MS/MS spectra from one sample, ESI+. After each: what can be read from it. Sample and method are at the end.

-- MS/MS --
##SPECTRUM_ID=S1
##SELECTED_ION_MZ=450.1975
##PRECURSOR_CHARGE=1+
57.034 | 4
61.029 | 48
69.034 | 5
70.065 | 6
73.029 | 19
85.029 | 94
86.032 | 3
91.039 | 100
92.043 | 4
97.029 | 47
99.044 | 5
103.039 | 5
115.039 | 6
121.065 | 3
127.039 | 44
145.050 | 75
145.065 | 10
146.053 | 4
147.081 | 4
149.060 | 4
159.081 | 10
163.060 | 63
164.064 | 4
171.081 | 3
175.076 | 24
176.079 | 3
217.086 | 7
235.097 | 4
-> The ion is C19H32NO11+. RT 2.3 min.
Annotated peaks: 61.029 = C2H5O2+; 69.034 = C4H5O+; 73.029 = C3H5O2+; 85.029 = C4H5O2+; 91.039 = C3H7O3+; 97.029 = C5H5O2+; 99.044 = C5H7O2+; 103.039 = C4H7O3+; 115.039 = C5H7O3+; 127.039 = C6H7O3+; 145.050 = C6H9O4+; 145.065 = C10H9O+; 147.081 = C10H11O+; 159.081 = C11H11O+; 163.060 = C6H11O5+; 175.076 = C11H11O2+; 217.086 = C13H13O3+

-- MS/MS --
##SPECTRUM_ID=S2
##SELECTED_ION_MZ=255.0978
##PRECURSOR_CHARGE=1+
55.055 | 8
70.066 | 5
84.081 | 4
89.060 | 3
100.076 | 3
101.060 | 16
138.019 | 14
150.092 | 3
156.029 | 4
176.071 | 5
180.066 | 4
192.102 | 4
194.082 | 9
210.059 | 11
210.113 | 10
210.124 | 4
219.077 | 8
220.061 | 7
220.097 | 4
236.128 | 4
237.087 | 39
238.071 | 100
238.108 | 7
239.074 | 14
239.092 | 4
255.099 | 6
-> The ion is C11H15N2O5+. RT 2.3 min.
Annotated peaks: 55.055 = C4H7+; 70.066 = C4H8N+; 84.081 = C5H10N+; 101.060 = C5H9O2+; 138.019 = C6H4NO3+; 156.029 = C6H6NO4+ loss of C5H9NO; 176.071 = C10H10NO2+ loss of CH5NO3; 194.082 = C10H12NO3+ loss of CH3NO2; 219.077 = C11H11N2O3+ loss of 2 H2O; 220.061 = C11H10NO4+ loss of H2O + NH3; 237.087 = C11H13N2O4+ loss of H2O; 238.071 = C11H12NO5+ loss of NH3; 255.099 = precursor

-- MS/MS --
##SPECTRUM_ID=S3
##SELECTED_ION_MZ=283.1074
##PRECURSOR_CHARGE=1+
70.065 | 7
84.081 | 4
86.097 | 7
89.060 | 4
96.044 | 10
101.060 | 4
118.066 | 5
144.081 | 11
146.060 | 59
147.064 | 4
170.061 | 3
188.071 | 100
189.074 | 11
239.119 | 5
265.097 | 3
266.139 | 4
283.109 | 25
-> Precursor ion composition C16H15N2O3+; no structure assigned. RT 2.3 min.
Annotated peaks: 70.065 = C4H8N+; 96.044 = C5H6NO+; 101.060 = C5H9O2+; 118.066 = C8H8N+; 144.081 = C10H10N+; 146.060 = C9H8NO+; 188.071 = C11H10NO2+ loss of C5H5NO; 239.119 = C15H15N2O+ loss of CO2; 283.109 = precursor

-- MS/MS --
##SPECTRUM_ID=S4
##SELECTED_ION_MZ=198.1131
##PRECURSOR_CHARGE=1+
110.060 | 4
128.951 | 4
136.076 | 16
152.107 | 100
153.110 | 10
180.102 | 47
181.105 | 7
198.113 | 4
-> Likely formula C10H15NO3 ([M+H]+, ion C10H16NO3+). RT 2.4 min.
Annotated peaks: 110.060 = C6H8NO+ loss of C4H8O2; 136.076 = C8H10NO+ loss of C2H6O2; 152.107 = C9H14NO+ loss of CH2O2; 180.102 = C10H14NO2+ loss of H2O; 198.113 = precursor

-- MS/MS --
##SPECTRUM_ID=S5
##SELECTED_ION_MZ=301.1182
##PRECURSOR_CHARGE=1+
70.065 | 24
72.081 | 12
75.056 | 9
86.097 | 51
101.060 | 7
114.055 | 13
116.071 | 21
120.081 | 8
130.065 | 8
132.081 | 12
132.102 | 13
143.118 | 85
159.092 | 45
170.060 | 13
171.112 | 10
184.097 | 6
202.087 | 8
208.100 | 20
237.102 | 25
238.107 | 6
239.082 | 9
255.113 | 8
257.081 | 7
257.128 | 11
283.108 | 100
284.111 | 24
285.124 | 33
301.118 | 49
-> The ion is C16H17N2O4+. RT 2.4 min.
Annotated peaks: 70.065 = C4H8N+; 72.081 = C4H10N+; 75.056 = C2H7N2O+; 101.060 = C5H9O2+; 114.055 = C5H8NO2+; 116.071 = C5H10NO2+; 120.081 = C8H10N+; 130.065 = C9H8N+; 132.081 = C9H10N+; 159.092 = C10H11N2+; 170.060 = C11H8NO+; 202.087 = C12H12NO2+ loss of C4H5NO2; 208.100 = C14H12N2+•; 237.102 = C15H13N2O+ loss of CH2O2 + H2O; 239.082 = C14H11N2O2+ loss of C2H6O2; 255.113 = C15H15N2O2+ loss of CH2O2; 257.081 = C15H13O4+ loss of CH4N2; 257.128 = C15H17N2O2+ loss of CO2; 283.108 = C16H15N2O3+ loss of H2O; 301.118 = precursor

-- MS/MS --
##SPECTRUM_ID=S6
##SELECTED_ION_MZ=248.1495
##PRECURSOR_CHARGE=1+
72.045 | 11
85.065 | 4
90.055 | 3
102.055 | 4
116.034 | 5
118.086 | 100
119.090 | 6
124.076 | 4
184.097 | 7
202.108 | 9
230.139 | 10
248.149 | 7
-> The ion is C11H22NO5+. Class: Carboxylic acids and derivatives. RT 2.5 min.
Annotated peaks: 72.045 = C3H6NO+; 116.034 = C4H6NO3+; 118.086 = C5H12NO2+; 184.097 = C9H14NO3+ loss of C2H8O2; 202.108 = C9H16NO4+ loss of C2H6O; 230.139 = C11H20NO4+ loss of H2O; 248.149 = precursor

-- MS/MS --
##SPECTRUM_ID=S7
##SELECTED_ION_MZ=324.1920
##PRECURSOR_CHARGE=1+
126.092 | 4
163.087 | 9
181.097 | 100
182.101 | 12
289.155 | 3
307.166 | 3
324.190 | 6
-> Tentative composition C16H26N3O4+. Another ion of the same compound would help confirm this. RT 2.5 min.
Annotated peaks: 126.092 = C7H12NO+; 163.087 = C9H11N2O+; 181.097 = C9H13N2O2+; 324.190 = precursor

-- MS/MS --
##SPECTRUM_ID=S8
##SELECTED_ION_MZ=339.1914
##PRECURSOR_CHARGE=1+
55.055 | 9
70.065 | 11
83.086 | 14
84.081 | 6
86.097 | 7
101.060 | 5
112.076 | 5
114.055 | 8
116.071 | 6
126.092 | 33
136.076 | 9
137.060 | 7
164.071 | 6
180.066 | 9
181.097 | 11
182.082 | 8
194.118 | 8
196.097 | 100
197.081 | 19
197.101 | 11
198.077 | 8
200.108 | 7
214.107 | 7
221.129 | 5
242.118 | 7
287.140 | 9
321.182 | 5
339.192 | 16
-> Tentative composition C17H27N2O5+. Another ion of the same compound would help confirm this. RT 2.6 min.
Annotated peaks: 55.055 = C4H7+; 70.065 = C4H8N+; 83.086 = C6H11+; 84.081 = C5H10N+; 86.097 = C5H12N+; 101.060 = C5H9O2+; 112.076 = C6H10NO+; 114.055 = C5H8NO2+; 116.071 = C5H10NO2+; 126.092 = C7H12NO+; 136.076 = C8H10NO+; 137.060 = C8H9O2+; 164.071 = C9H10NO2+; 180.066 = C9H10NO3+; 181.097 = C9H13N2O2+; 182.082 = C9H12NO3+; 194.118 = C11H16NO2+; 196.097 = C10H14NO3+; 197.081 = C10H13O4+; 198.077 = C9H12NO4+; 214.107 = C10H16NO4+; 221.129 = C12H17N2O2+; 242.118 = C15H16NO2+ loss of C2H11NO3; 287.140 = C16H19N2O3+ loss of CH8O2; 321.182 = C17H25N2O4+ loss of H2O; 339.192 = precursor

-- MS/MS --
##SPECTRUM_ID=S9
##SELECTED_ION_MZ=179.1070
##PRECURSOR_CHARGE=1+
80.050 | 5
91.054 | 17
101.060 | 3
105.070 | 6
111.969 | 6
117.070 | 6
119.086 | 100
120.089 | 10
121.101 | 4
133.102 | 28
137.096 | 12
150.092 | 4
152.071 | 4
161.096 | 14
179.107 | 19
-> The ion is C11H15O2+. RT 2.6 min.
Annotated peaks: 91.054 = C7H7+ loss of C4H8O2; 105.070 = C8H9+ loss of C3H6O2; 117.070 = C9H9+ loss of C2H6O2; 119.086 = C9H11+ loss of C2H4O2; 121.101 = C9H13+ loss of C2H2O2; 133.102 = C10H13+ loss of CH2O2; 137.096 = C9H13O+ loss of C2H2O; 161.096 = C11H13O+ loss of H2O; 179.107 = precursor

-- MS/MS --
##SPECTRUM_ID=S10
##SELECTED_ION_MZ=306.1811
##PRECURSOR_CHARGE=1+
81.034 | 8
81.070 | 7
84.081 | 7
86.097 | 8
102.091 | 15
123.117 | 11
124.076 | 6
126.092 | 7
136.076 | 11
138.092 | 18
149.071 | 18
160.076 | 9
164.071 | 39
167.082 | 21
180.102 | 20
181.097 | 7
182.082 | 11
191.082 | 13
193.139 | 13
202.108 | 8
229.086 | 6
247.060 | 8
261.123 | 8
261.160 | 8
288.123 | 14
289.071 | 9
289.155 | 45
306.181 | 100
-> Tentative composition C16H24N3O3+. RT 2.7 min.
Annotated peaks: 81.034 = C5H5O+; 81.070 = C6H9+; 84.081 = C5H10N+; 86.097 = C5H12N+; 102.091 = C5H12NO+; 123.117 = C9H15+; 124.076 = C7H10NO+; 126.092 = C7H12NO+; 136.076 = C8H10NO+; 138.092 = C8H12NO+; 149.071 = C8H9N2O+; 160.076 = C10H10NO+; 164.071 = C9H10NO2+; 167.082 = C8H11N2O2+; 180.102 = C10H14NO2+; 181.097 = C9H13N2O2+; 182.082 = C9H12NO3+; 191.082 = C10H11N2O2+; 261.123 = C14H17N2O3+ loss of C2H7N; 261.160 = C15H21N2O2+ loss of CH3NO; 289.155 = C16H21N2O3+ loss of NH3; 306.181 = precursor

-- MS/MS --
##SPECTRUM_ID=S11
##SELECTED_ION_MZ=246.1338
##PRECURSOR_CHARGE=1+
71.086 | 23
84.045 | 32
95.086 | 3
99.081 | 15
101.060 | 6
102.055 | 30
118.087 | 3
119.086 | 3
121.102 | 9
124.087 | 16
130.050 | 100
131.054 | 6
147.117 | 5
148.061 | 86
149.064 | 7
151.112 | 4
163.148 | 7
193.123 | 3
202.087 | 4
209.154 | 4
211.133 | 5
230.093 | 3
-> Likely formula C11H19NO5 ([M+H]+, ion C11H20NO5+). Class: Carboxylic acids and derivatives. RT 2.7 min.
Candidates for C11H19NO5 [M+H]+, with the chance of each: Glu-C6:0, CCCCCC(=O)NC(CCC(=O)O)C(=O)O: 30%; 2-(3-methylpentanoylamino)pentanedioic acid, CCC(C)CC(=O)NC(CCC(=O)O)C(=O)O: 4%; none of these: 66%
Annotated peaks: 71.086 = C5H11+; 84.045 = C4H6NO+; 99.081 = C6H11O+; 101.060 = C5H9O2+; 102.055 = C4H8NO2+; 121.102 = C9H13+; 130.050 = C5H8NO3+; 148.061 = C5H10NO4+ loss of C6H10O

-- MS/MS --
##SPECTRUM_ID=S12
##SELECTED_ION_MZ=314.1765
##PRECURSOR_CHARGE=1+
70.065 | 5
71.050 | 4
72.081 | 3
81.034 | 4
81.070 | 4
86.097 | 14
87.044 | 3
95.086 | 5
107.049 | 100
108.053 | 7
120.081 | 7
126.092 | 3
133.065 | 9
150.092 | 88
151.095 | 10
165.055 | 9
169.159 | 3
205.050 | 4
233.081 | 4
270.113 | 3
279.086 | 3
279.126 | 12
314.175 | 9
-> The ion is C19H24NO3+. RT 2.7 min.
Annotated peaks: 70.065 = C4H8N+; 81.034 = C5H5O+; 86.097 = C5H12N+; 95.086 = C7H11+; 107.049 = C7H7O+; 120.081 = C8H10N+; 133.065 = C9H9O+; 150.092 = C9H12NO+; 165.055 = C9H9O3+; 314.175 = precursor

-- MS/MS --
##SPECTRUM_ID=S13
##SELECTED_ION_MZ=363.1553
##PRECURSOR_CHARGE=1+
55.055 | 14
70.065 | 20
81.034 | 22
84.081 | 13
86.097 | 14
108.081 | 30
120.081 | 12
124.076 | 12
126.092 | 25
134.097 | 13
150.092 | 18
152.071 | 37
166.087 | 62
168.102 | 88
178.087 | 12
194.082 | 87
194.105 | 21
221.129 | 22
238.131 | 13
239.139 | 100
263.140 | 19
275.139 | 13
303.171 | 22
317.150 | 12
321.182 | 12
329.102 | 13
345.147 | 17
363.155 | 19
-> Tentative composition C18H23N2O6+. RT 2.7 min.
Annotated peaks: 55.055 = C4H7+; 70.065 = C4H8N+; 81.034 = C5H5O+; 84.081 = C5H10N+; 86.097 = C5H12N+; 108.081 = C7H10N+; 120.081 = C8H10N+; 124.076 = C7H10NO+; 126.092 = C7H12NO+; 134.097 = C9H12N+; 150.092 = C9H12NO+; 152.071 = C8H10NO2+; 166.087 = C9H12NO2+; 168.102 = C9H14NO2+; 178.087 = C10H12NO2+; 194.082 = C10H12NO3+; 194.105 = C10H14N2O2+•; 221.129 = C12H17N2O2+; 238.131 = C12H18N2O3+•; 239.139 = C12H19N2O3+; 263.140 = C14H19N2O3+; 275.139 = C15H19N2O3+ loss of C3H4O3; 317.150 = C17H21N2O4+ loss of CH2O2; 363.155 = precursor

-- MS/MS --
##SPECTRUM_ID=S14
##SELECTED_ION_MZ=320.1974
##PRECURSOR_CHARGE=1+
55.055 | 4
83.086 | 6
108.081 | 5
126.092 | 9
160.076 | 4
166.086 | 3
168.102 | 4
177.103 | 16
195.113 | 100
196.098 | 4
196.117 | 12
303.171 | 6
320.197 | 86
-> Level 4: C17H25N3O3 | [M+H]+. RT 2.8 min.
Annotated peaks: 55.055 = C4H7+; 83.086 = C6H11+; 108.081 = C7H10N+; 126.092 = C7H12NO+; 160.076 = C10H10NO+; 168.102 = C9H14NO2+; 177.103 = C10H13N2O+; 195.113 = C10H15N2O2+; 196.098 = C10H14NO3+; 303.171 = C17H23N2O3+ loss of NH3; 320.197 = precursor

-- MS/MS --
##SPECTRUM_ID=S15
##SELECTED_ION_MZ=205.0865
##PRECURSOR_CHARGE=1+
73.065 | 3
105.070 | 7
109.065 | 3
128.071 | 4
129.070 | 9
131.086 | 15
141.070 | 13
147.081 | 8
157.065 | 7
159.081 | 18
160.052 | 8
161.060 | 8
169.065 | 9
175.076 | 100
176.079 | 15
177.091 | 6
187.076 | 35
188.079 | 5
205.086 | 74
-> The ion is C12H13O3+. RT 2.8 min.
Annotated peaks: 105.070 = C8H9+; 129.070 = C10H9+ loss of C2H4O3; 131.086 = C10H11+ loss of C2H2O3; 141.070 = C11H9+ loss of CH2O2 + H2O; 147.081 = C10H11O+ loss of C2H2O2; 157.065 = C11H9O+ loss of CH4O2; 159.081 = C11H11O+ loss of CH2O2; 161.060 = C10H9O2+ loss of C2H4O; 169.065 = C12H9O+ loss of 2 H2O; 175.076 = C11H11O2+ loss of CH2O; 177.091 = C11H13O2+ loss of CO; 187.076 = C12H11O2+ loss of H2O; 205.086 = precursor

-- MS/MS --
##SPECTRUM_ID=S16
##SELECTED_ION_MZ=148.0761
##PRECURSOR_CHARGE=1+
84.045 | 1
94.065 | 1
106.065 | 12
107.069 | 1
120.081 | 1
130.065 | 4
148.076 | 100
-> The ion is C9H10NO+. RT 2.9 min.
Annotated peaks: 84.045 = C4H6NO+ loss of C5H4; 94.065 = C6H8N+ loss of C3H2O; 106.065 = C7H8N+ loss of C2H2O; 120.081 = C8H10N+ loss of CO; 130.065 = C9H8N+ loss of H2O; 148.076 = precursor

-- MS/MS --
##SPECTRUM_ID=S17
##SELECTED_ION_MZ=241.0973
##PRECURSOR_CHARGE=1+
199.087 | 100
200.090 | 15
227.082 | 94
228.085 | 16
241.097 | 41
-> Likely formula C14H12N2O2 ([M+H]+, ion C14H13N2O2+). RT 3.0 min.
Candidates for C14H12N2O2 [M+H]+, with the chance of each: COC(=O)c1cc2c([nH]c3ccccc32)c(C)n1: 16%; none of these: 84%
Annotated peaks: 199.087 = C12H11N2O+ loss of C2H2O; 227.082 = C13H11N2O2+ loss of CH2; 241.097 = precursor

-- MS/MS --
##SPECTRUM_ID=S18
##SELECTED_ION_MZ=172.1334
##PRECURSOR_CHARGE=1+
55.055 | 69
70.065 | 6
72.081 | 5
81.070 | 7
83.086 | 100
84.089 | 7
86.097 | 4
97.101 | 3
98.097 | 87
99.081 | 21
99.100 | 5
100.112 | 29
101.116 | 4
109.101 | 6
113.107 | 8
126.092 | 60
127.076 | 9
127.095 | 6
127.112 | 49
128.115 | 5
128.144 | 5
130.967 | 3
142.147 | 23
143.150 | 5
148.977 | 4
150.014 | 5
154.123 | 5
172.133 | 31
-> Likely formula C9H17NO2 ([M+H]+, ion C9H18NO2+). RT 3.1 min.
Annotated peaks: 55.055 = C4H7+; 70.065 = C4H8N+; 72.081 = C4H10N+; 81.070 = C6H9+ loss of C3H9NO2; 83.086 = C6H11+ loss of C3H7NO2; 98.097 = C6H12N+ loss of C3H6O2; 99.081 = C6H11O+ loss of C3H7NO; 100.112 = C6H14N+ loss of C3H4O2; 109.101 = C8H13+ loss of CH5NO2; 126.092 = C7H12NO+ loss of C2H6O; 127.076 = C7H11O2+ loss of C2H7N; 127.112 = C8H15O+ loss of CH3NO; 128.144 = C8H18N+ loss of CO2; 154.123 = C9H16NO+ loss of H2O; 172.133 = precursor

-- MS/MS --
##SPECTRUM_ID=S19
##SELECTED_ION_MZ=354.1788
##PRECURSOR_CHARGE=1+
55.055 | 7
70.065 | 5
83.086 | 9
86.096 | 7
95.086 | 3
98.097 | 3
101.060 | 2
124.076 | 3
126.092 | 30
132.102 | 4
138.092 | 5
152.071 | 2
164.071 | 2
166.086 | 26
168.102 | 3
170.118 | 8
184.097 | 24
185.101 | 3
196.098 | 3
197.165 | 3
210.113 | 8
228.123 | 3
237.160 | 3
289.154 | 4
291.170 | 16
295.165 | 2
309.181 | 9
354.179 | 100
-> Likely formula C18H25N3O3 ([M+Na]+, ion C18H25N3NaO3+). Class: Carboxylic acids and derivatives. Another ion of the same compound would help confirm this. RT 3.1 min.
Annotated peaks: 55.055 = C4H7+; 70.065 = C4H8N+; 83.086 = C6H11+; 86.096 = C5H12N+; 95.086 = C7H11+; 98.097 = C6H12N+; 101.060 = C5H9O2+; 124.076 = C7H10NO+; 126.092 = C7H12NO+; 132.102 = C6H14NO2+; 138.092 = C8H12NO+; 152.071 = C8H10NO2+; 164.071 = C9H10NO2+; 166.086 = C9H12NO2+; 168.102 = C9H14NO2+; 170.118 = C9H16NO2+; 184.097 = C9H14NO3+; 196.098 = C10H14NO3+; 197.165 = C11H21N2O+; 210.113 = C11H16NO3+; 237.160 = C13H21N2O2+; 289.154 = C16H21N2O3+ loss of C2H4NNa; 291.170 = C16H23N2O3+ loss of C2H2NNa; 309.181 = C17H24N3NaO+•; 354.179 = precursor

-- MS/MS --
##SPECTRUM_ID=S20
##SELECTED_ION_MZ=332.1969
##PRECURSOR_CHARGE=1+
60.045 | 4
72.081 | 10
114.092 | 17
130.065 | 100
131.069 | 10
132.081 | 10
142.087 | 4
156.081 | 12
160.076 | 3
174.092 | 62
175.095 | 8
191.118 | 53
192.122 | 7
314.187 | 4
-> Likely formula C18H25N3O3 ([M+H]+, ion C18H26N3O3+). Class: Carboxylic acids and derivatives. RT 3.1 min.
Candidates for C18H25N3O3 [M+H]+, with the chance of each: CC(=O)NC(C(=O)NC(CO)Cc1c[nH]c2ccccc12)C(C)C (in silico): 19%; none of these: 81%
Annotated peaks: 60.045 = C2H6NO+; 72.081 = C4H10N+; 114.092 = C6H12NO+; 130.065 = C9H8N+; 132.081 = C9H10N+; 156.081 = C11H10N+; 174.092 = C11H12NO+; 191.118 = C11H15N2O+

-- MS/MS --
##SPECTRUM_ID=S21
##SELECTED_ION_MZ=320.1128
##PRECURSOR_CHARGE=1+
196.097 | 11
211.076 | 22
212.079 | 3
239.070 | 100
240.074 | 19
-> Likely formula C16H14O6 ([M+NH4]+, ion C16H18NO6+). RT 3.1 min.
Annotated peaks: 196.097 = C10H14NO3+; 211.076 = C14H11O2+; 239.070 = C15H11O3+ loss of CH7NO3

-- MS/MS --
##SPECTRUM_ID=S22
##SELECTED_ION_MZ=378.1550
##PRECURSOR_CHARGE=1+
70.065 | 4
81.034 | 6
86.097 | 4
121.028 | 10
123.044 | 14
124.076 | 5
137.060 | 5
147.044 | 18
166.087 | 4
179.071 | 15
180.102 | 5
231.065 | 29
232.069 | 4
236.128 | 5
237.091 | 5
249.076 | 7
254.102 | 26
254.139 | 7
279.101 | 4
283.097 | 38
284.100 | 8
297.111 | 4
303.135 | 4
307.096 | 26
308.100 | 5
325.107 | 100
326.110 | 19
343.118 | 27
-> The ion is C19H24NO7+. RT 3.2 min.
Annotated peaks: 81.034 = C5H5O+; 121.028 = C7H5O2+; 123.044 = C7H7O2+; 137.060 = C8H9O2+; 147.044 = C9H7O2+; 166.087 = C9H12NO2+; 179.071 = C10H11O3+; 180.102 = C10H14NO2+; 231.065 = C13H11O4+; 236.128 = C13H18NO3+; 237.091 = C16H13O2+; 249.076 = C13H13O5+; 254.102 = C12H16NO5+; 254.139 = C13H20NO4+; 283.097 = C17H15O4+ loss of C2H9NO3; 307.096 = C19H15O4+ loss of H9NO3; 325.107 = C19H17O5+ loss of 2 H2O + NH3; 343.118 = C19H19O6+ loss of H2O + NH3

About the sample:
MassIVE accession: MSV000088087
